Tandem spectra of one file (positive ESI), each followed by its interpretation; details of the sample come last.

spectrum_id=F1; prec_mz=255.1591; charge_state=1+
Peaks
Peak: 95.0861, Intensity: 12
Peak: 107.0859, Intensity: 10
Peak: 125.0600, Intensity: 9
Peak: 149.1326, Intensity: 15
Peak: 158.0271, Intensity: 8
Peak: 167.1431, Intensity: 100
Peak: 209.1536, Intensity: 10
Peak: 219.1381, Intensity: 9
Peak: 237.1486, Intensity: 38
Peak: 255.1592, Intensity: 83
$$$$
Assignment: Composition C14H23O4+; not identified further. tR 559 s.
Assigned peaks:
  m/z 95.0861 C7H11+
  m/z 107.0859 C8H11+
  m/z 125.0600 C7H9O2+
  m/z 149.1326 C11H17+
  m/z 167.1431 C11H19O+ (C3H4O3 lost)
  m/z 209.1536 C13H21O2+ (CH2O2 lost)
  m/z 219.1381 C14H19O2+ (2 H2O lost)
  m/z 237.1486 C14H21O3+ (H2O lost)
  m/z 255.1592 precursor

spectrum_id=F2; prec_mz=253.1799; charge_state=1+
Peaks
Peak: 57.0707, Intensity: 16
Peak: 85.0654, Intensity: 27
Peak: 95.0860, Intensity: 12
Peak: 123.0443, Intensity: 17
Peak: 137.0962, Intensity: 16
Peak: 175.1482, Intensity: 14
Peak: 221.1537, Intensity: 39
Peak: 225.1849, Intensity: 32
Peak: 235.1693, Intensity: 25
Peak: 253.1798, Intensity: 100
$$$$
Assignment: Composition C15H25O3+; not identified further. tR 561 s.
Assigned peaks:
  m/z 57.0707 C4H9+
  m/z 85.0654 C5H9O+
  m/z 95.0860 C7H11+
  m/z 123.0443 C7H7O2+
  m/z 137.0962 C9H13O+
  m/z 175.1482 C13H19+ (C2H6O3 lost)
  m/z 221.1537 C14H21O2+ (CH4O lost)
  m/z 225.1849 C14H25O2+ (CO lost)
  m/z 235.1693 C15H23O2+ (H2O lost)
  m/z 253.1798 precursor

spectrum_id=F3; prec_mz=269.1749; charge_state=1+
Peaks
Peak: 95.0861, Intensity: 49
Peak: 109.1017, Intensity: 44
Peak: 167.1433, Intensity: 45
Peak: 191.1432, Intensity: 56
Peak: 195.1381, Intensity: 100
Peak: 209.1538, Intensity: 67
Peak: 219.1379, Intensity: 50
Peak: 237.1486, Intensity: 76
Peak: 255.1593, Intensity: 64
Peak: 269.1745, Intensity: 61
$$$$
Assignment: Composition C15H25O4+; not identified further. tR 561 s.
Assigned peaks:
  m/z 95.0861 C7H11+
  m/z 109.1017 C8H13+
  m/z 167.1433 C11H19O+
  m/z 191.1432 C13H19O+ (C2H6O3 lost)
  m/z 195.1381 C12H19O2+ (C3H6O2 lost)
  m/z 209.1538 C13H21O2+ (C2H4O2 lost)
  m/z 219.1379 C14H19O2+ (CH6O2 lost)
  m/z 237.1486 C14H21O3+ (CH4O lost)
  m/z 255.1593 C14H23O4+ (CH2 lost)
  m/z 269.1745 precursor

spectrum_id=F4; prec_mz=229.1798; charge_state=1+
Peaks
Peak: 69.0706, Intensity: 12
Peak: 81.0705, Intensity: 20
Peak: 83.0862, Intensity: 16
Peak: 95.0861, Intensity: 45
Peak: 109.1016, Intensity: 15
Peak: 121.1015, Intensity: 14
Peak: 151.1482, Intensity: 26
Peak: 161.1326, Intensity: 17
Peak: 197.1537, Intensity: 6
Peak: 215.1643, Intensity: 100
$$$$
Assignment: C13H25O3+; most likely C13H24O3 as [M+H]+. No structure assigned. Class: Fatty Acyls. tR 561 s.
Assigned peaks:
  m/z 69.0706 C5H9+
  m/z 81.0705 C6H9+
  m/z 83.0862 C6H11+
  m/z 95.0861 C7H11+
  m/z 109.1016 C8H13+
  m/z 121.1015 C9H13+
  m/z 151.1482 C11H19+ (C2H6O3 lost)
  m/z 161.1326 C12H17+ (CH8O3 lost)
  m/z 197.1537 C12H21O2+ (CH4O lost)
  m/z 215.1643 C12H23O3+ (CH2 lost)

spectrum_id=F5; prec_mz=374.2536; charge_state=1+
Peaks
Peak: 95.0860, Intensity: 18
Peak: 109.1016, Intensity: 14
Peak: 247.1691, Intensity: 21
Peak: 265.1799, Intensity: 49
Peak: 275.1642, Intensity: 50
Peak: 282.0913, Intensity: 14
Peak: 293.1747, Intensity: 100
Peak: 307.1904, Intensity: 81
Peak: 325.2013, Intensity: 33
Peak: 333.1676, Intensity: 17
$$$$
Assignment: Composition C19H36NO6+; not identified further. tR 562 s.
Assigned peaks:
  m/z 95.0860 C7H11+
  m/z 109.1016 C8H13+
  m/z 247.1691 C16H23O2+
  m/z 265.1799 C16H25O3+
  m/z 275.1642 C17H23O3+ (C2H13NO3 lost)
  m/z 293.1747 C17H25O4+ (C2H11NO2 lost)
  m/z 307.1904 C18H27O4+ (CH9NO2 lost)
  m/z 325.2013 C18H29O5+ (CH7NO lost)

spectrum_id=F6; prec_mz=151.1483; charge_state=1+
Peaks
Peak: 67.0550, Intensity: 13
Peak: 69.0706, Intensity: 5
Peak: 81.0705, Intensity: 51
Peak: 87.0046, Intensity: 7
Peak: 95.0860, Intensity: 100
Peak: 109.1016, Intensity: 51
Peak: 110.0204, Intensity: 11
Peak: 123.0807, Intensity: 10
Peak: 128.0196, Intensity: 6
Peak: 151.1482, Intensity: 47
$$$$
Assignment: Composition C11H19+; not identified further. tR 562 s.
Assigned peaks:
  m/z 67.0550 C5H7+ (C6H12 lost)
  m/z 69.0706 C5H9+ (C6H10 lost)
  m/z 81.0705 C6H9+ (C5H10 lost)
  m/z 95.0860 C7H11+ (C4H8 lost)
  m/z 109.1016 C8H13+ (C3H6 lost)
  m/z 151.1482 precursor

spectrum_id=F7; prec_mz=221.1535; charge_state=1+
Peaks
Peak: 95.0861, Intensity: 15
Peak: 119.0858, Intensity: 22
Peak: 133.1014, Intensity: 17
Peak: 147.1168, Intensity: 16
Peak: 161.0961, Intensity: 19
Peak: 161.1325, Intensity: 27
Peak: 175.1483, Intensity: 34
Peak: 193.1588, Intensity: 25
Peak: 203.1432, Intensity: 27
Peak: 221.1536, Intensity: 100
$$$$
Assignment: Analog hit: 5-hydroxyculmorin | CC1(C)C(O)CCC2(C)C3C(O)CC2(C)C(O)C31 | [M+H-2H2O]+ | delta +1.9793 | +O -CH2. That gives C14H21O2+. The link is tentative. Co-elutes with F2, which gives this ion as a fragment: possibly formed in the source. tR 563 s.
Assigned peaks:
  m/z 95.0861 C7H11+
  m/z 119.0858 C9H11+
  m/z 133.1014 C10H13+ (C4H8O2 lost)
  m/z 147.1168 C11H15+ (C3H6O2 lost)
  m/z 161.0961 C11H13O+ (C3H8O lost)
  m/z 161.1325 C12H17+ (C2H4O2 lost)
  m/z 175.1483 C13H19+ (CH2O2 lost)
  m/z 193.1588 C13H21O+ (CO lost)
  m/z 203.1432 C14H19O+ (H2O lost)
  m/z 221.1536 precursor

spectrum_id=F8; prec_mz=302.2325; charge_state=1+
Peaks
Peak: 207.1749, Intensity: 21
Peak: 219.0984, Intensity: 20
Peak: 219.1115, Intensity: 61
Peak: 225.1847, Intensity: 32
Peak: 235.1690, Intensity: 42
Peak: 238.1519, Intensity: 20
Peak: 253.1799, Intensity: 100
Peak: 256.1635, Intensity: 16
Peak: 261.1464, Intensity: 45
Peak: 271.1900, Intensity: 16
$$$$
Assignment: C16H32NO4+; most likely C16H28O4 as [M+NH4]+. No structure assigned. tR 563 s.
Assigned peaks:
  m/z 207.1749 C14H23O+ (C2H9NO3 lost)
  m/z 225.1847 C14H25O2+ (C2H7NO2 lost)
  m/z 235.1690 C15H23O2+ (CH9NO2 lost)
  m/z 253.1799 C15H25O3+ (CH7NO lost)

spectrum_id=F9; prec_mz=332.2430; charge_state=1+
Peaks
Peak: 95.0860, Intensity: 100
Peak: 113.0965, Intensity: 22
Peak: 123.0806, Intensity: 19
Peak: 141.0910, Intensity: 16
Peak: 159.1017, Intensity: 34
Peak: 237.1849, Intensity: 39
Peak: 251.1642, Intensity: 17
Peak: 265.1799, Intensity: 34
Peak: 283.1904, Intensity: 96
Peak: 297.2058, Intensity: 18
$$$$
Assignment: Composition C17H34NO5+; not identified further. tR 563 s.
Assigned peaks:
  m/z 95.0860 C7H11+
  m/z 113.0965 C7H13O+
  m/z 123.0806 C8H11O+
  m/z 141.0910 C8H13O2+
  m/z 159.1017 C8H15O3+
  m/z 237.1849 C15H25O2+ (C2H9NO3 lost)
  m/z 251.1642 C15H23O3+ (C2H11NO2 lost)
  m/z 265.1799 C16H25O3+ (CH9NO2 lost)
  m/z 283.1904 C16H27O4+ (CH7NO lost)
  m/z 297.2058 C17H29O4+ (H2O + NH3 lost)

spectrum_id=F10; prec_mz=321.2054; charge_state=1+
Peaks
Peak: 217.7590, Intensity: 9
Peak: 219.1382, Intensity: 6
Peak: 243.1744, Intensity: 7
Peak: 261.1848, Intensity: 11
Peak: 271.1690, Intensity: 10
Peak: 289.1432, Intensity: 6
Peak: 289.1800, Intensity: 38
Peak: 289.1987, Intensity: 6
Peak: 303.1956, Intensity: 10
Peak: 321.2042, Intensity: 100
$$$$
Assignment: No annotation. tR 564 s.

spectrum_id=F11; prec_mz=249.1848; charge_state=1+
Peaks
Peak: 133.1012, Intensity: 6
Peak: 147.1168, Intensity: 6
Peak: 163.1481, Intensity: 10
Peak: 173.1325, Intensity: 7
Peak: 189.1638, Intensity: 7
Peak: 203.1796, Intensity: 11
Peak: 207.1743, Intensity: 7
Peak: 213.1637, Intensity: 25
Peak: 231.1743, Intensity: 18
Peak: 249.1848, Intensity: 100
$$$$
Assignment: Composition C16H25O2+; not identified further. tR 564 s.
Assigned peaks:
  m/z 133.1012 C10H13+
  m/z 147.1168 C11H15+
  m/z 163.1481 C12H19+ (C4H6O2 lost)
  m/z 173.1325 C13H17+ (C3H8O2 lost)
  m/z 189.1638 C14H21+ (C2H4O2 lost)
  m/z 203.1796 C15H23+ (CH2O2 lost)
  m/z 207.1743 C14H23O+ (C2H2O lost)
  m/z 213.1637 C16H21+ (2 H2O lost)
  m/z 231.1743 C16H23O+ (H2O lost)
  m/z 249.1848 precursor

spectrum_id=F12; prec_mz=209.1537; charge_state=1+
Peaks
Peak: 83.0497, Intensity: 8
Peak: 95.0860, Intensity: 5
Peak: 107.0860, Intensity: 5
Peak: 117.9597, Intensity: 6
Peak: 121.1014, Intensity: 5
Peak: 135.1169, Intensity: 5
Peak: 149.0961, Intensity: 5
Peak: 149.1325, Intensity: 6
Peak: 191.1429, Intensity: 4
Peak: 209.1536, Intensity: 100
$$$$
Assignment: Composition C13H21O2+; not identified further. tR 565 s.
Assigned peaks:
  m/z 83.0497 C5H7O+
  m/z 95.0860 C7H11+
  m/z 107.0860 C8H11+
  m/z 121.1014 C9H13+ (C4H8O2 lost)
  m/z 135.1169 C10H15+ (C3H6O2 lost)
  m/z 149.0961 C10H13O+ (C3H8O lost)
  m/z 149.1325 C11H17+ (C2H4O2 lost)
  m/z 191.1429 C13H19O+ (H2O lost)
  m/z 209.1536 precursor

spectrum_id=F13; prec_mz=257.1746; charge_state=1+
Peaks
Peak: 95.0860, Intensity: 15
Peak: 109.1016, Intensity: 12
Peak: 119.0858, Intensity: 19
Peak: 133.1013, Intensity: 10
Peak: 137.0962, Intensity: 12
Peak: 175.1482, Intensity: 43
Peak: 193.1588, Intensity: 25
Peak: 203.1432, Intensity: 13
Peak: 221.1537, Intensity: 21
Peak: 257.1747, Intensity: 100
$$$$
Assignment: Composition C14H25O4+; not identified further. Class: Fatty Acyls. tR 565 s.
Assigned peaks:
  m/z 95.0860 C7H11+
  m/z 109.1016 C8H13+
  m/z 119.0858 C9H11+
  m/z 133.1013 C10H13+
  m/z 137.0962 C9H13O+
  m/z 175.1482 C13H19+ (CH6O4 lost)
  m/z 193.1588 C13H21O+ (CH2O2 + H2O lost)
  m/z 203.1432 C14H19O+ (3 H2O lost)
  m/z 221.1537 C14H21O2+ (2 H2O lost)
  m/z 257.1747 precursor

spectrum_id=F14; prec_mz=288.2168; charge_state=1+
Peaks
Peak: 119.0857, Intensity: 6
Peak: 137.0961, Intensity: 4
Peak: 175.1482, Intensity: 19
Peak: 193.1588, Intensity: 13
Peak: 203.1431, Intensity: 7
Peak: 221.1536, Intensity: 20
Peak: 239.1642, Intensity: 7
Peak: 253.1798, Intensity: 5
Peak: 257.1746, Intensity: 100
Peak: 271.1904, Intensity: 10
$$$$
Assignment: Composition C15H30NO4+; not identified further. tR 566 s.
Assigned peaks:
  m/z 119.0857 C9H11+
  m/z 137.0961 C9H13O+
  m/z 175.1482 C13H19+
  m/z 193.1588 C13H21O+ (C2H9NO3 lost)
  m/z 203.1431 C14H19O+ (CH11NO3 lost)
  m/z 221.1536 C14H21O2+ (CH9NO2 lost)
  m/z 239.1642 C14H23O3+ (CH7NO lost)
  m/z 253.1798 C15H25O3+ (H2O + NH3 lost)
  m/z 257.1746 C14H25O4+ (CH5N lost)
  m/z 271.1904 C15H27O4+ (NH3 lost)

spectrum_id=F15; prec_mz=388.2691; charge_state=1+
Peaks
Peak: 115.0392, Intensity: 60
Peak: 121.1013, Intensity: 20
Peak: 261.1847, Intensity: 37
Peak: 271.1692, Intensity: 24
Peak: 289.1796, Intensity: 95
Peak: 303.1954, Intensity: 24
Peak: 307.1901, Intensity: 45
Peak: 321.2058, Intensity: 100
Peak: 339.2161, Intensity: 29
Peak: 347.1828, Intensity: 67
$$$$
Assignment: C20H38NO6+; most likely C20H34O6 as [M+NH4]+. No structure assigned. tR 566 s.
Assigned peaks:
  m/z 115.0392 C5H7O3+
  m/z 121.1013 C9H13+
  m/z 261.1847 C17H25O2+
  m/z 271.1692 C18H23O2+
  m/z 289.1796 C18H25O3+ (C2H13NO3 lost)
  m/z 303.1954 C19H27O3+ (CH11NO3 lost)
  m/z 307.1901 C18H27O4+ (C2H11NO2 lost)
  m/z 321.2058 C19H29O4+ (CH9NO2 lost)

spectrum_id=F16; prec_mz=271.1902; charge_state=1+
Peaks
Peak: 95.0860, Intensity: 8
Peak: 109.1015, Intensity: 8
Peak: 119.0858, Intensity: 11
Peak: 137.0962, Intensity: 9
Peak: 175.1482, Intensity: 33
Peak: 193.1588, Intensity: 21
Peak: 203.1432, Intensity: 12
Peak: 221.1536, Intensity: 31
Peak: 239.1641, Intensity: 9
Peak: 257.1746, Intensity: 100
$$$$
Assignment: Composition C15H27O4+; not identified further. tR 567 s.
Assigned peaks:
  m/z 95.0860 C7H11+
  m/z 109.1015 C8H13+
  m/z 119.0858 C9H11+
  m/z 137.0962 C9H13O+
  m/z 175.1482 C13H19+ (C2H8O4 lost)
  m/z 193.1588 C13H21O+ (C2H6O3 lost)
  m/z 203.1432 C14H19O+ (CH8O3 lost)
  m/z 221.1536 C14H21O2+ (CH6O2 lost)
  m/z 239.1641 C14H23O3+ (CH4O lost)
  m/z 257.1746 C14H25O4+ (CH2 lost)

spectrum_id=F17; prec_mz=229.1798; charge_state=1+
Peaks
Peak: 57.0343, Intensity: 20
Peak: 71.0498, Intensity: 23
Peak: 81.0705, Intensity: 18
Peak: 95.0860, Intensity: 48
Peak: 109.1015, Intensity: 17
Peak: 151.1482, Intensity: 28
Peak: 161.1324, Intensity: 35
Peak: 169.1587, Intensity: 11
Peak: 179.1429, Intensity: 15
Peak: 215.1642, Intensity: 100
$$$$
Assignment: C13H25O3+; most likely C13H24O3 as [M+H]+. No structure assigned. Class: Fatty Acyls. tR 567 s.
Assigned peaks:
  m/z 57.0343 C3H5O+
  m/z 71.0498 C4H7O+
  m/z 81.0705 C6H9+
  m/z 95.0860 C7H11+
  m/z 109.1015 C8H13+
  m/z 151.1482 C11H19+ (C2H6O3 lost)
  m/z 161.1324 C12H17+ (CH8O3 lost)
  m/z 169.1587 C11H21O+ (C2H4O2 lost)
  m/z 179.1429 C12H19O+ (CH6O2 lost)
  m/z 215.1642 C12H23O3+ (CH2 lost)

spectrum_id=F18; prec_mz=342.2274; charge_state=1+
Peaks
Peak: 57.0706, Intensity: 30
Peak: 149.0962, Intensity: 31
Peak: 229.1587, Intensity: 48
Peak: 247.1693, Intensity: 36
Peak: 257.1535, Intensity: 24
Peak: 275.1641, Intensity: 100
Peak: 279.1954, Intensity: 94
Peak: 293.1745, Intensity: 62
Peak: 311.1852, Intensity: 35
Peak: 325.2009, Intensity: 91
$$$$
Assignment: C18H32NO5+; most likely C18H28O5 as [M+NH4]+. No structure assigned. tR 567 s.
Assigned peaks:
  m/z 57.0706 C4H9+
  m/z 149.0962 C10H13O+
  m/z 229.1587 C16H21O+
  m/z 247.1693 C16H23O2+ (C2H9NO3 lost)
  m/z 257.1535 C17H21O2+ (CH11NO3 lost)
  m/z 275.1641 C17H23O3+ (CH9NO2 lost)
  m/z 279.1954 C17H27O3+ (CH5NO2 lost)
  m/z 293.1745 C17H25O4+ (CH7NO lost)
  m/z 311.1852 C17H27O5+ (CH5N lost)
  m/z 325.2009 C18H29O5+ (NH3 lost)

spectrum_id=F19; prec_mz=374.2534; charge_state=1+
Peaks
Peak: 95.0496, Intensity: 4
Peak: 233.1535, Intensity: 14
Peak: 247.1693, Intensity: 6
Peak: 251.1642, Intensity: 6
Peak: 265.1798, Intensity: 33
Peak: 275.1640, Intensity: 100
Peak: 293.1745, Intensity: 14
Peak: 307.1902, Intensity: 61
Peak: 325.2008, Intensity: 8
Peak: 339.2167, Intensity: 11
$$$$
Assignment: C19H36NO6+; most likely C19H32O6 as [M+NH4]+. No structure assigned. tR 568 s.
Assigned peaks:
  m/z 95.0496 C6H7O+
  m/z 247.1693 C16H23O2+
  m/z 265.1798 C16H25O3+
  m/z 275.1640 C17H23O3+ (C2H13NO3 lost)
  m/z 293.1745 C17H25O4+ (C2H11NO2 lost)
  m/z 307.1902 C18H27O4+ (CH9NO2 lost)
  m/z 325.2008 C18H29O5+ (CH7NO lost)
  m/z 339.2167 C19H31O5+ (H2O + NH3 lost)

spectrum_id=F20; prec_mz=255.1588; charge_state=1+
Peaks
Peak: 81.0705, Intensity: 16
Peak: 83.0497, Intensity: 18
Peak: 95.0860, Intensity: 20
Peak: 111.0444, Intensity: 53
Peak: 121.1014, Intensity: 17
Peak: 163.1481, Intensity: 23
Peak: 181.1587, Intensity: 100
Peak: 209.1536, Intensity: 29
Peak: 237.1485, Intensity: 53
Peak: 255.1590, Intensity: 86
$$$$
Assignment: Composition C14H23O4+; not identified further. tR 570 s.
Assigned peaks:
  m/z 81.0705 C6H9+
  m/z 83.0497 C5H7O+
  m/z 95.0860 C7H11+
  m/z 111.0444 C6H7O2+
  m/z 121.1014 C9H13+
  m/z 163.1481 C12H19+ (C2H4O4 lost)
  m/z 181.1587 C12H21O+ (C2H2O3 lost)
  m/z 209.1536 C13H21O2+ (CH2O2 lost)
  m/z 237.1485 C14H21O3+ (H2O lost)
  m/z 255.1590 precursor

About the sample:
Source given for the study: environmental samples
This injection: material: algae extract 15% in marine DOM; method: laboratory 8; extract: PPL solid-phase extraction
Project: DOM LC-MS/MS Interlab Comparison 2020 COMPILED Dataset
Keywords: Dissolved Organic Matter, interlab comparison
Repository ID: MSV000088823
